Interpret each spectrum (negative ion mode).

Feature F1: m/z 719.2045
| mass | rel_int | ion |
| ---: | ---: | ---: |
| 108.0216 | 25 | C6H4O2-• |
| 109.0294 | 5 | C6H5O2- |
| 152.0115 | 50 | C7H4O4-• |
| 153.0194 | 37 | C7H5O4- |
| 285.0618 | 100 | C12H13O8- |
| 286.0656 | 2 |  |
Interpretation: Tentative composition C30H39O20-. Confidence 0.70. Collision energy 27.5.

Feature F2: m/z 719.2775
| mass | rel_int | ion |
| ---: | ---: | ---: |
| 72.9933 | 3 |  |
| 75.0086 | 10 | C2H3O3- |
| 99.0087 | 8 | C4H3O3- |
| 99.0451 | 6 | C5H7O2- |
| 119.0501 | 35 | C8H7O- |
| 143.0349 | 8 | C6H7O4- |
| 161.0456 | 13 | C6H9O5- |
| 163.0401 | 93 | C9H7O3- |
| 179.0561 | 84 | C6H11O6- |
| 325.0931 | 100 | C15H17O8- |
Interpretation: Formula only (level 4): ion C32H47O18-; adduct uncertain. Collision energy 27.5.

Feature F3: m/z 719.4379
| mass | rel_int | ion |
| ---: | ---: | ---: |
| 59.0138 | 100 | C2H3O2- |
| 71.0138 | 13 | C3H3O2- |
| 73.0295 | 4 |  |
| 75.0087 | 3 |  |
| 85.0296 | 7 | C4H5O2- |
| 89.0245 | 8 | C3H5O3- |
| 95.0140 | 3 |  |
| 99.0087 | 3 |  |
| 101.0244 | 9 | C4H5O3- |
| 113.0245 | 11 | C5H5O3- |
| 119.0350 | 3 |  |
| 468.1817 | 6 |  |
| 483.2043 | 4 |  |
| 496.1773 | 6 |  |
| 500.1726 | 5 |  |
| 510.1540 | 3 |  |
| 511.1970 | 4 |  |
| 526.1503 | 7 |  |
| 527.1564 | 3 |  |
| 528.1657 | 3 |  |
| 583.1851 | 4 |  |
| 599.1775 | 3 |  |
| 601.1953 | 2 |  |
| 615.2134 | 4 |  |
| 659.2003 | 24 |  |
| 659.4175 | 47 | C38H59O9- (loss of C2H4O2) |
| 677.4285 | 24 | C38H61O10- (loss of C2H2O) |
| 719.4404 | 26 | C40H63O11- precursor |
Interpretation: The ion is C40H63O11-. Confidence 0.99. Collision energy 27.5.

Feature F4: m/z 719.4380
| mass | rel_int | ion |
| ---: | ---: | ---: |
| 59.0138 | 100 | C2H3O2- |
| 71.0138 | 20 | C3H3O2- |
| 73.0294 | 18 | C3H5O2- |
| 83.0140 | 4 |  |
| 85.0294 | 7 | C4H5O2- |
| 89.0243 | 11 | C3H5O3- |
| 101.0244 | 15 | C4H5O3- |
| 113.0244 | 15 | C5H5O3- |
| 119.0350 | 5 | C4H7O4- |
| 143.0347 | 2 |  |
| 161.0454 | 7 | C6H9O5- |
| 179.0559 | 3 |  |
| 659.4154 | 12 | C38H59O9- (loss of C2H4O2) |
| 677.4268 | 11 | C38H61O10- (loss of C2H2O) |
| 719.4396 | 19 | C40H63O11- precursor |
Interpretation: The ion is C40H63O11-. Confidence 0.99. Collision energy 27.5.

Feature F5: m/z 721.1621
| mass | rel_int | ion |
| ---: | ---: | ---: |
| 255.0299 | 5 |  |
| 283.0249 | 80 |  |
| 284.0349 | 4 |  |
| 298.0484 | 100 | C16H10O6-• |
| 299.0561 | 11 | C16H11O6- |
| 617.1506 | 15 | C29H29O15- |
| 635.1617 | 8 | C29H31O16- (loss of C3H2O3) |
| 677.1736 | 56 | C31H33O17- (loss of CO2) |
Interpretation: Likely formula C32H34O19 ([M-H]-, ion C32H33O19-). Class: Flavonoids. Confidence 0.97. Collision energy 27.5.

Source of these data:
Species named by the depositors: Astragalus membranaceus
Instrument: Q Exactive
Study: Reference metabolome of Astragalus membranaceus, several tissues, redundant spectra removed
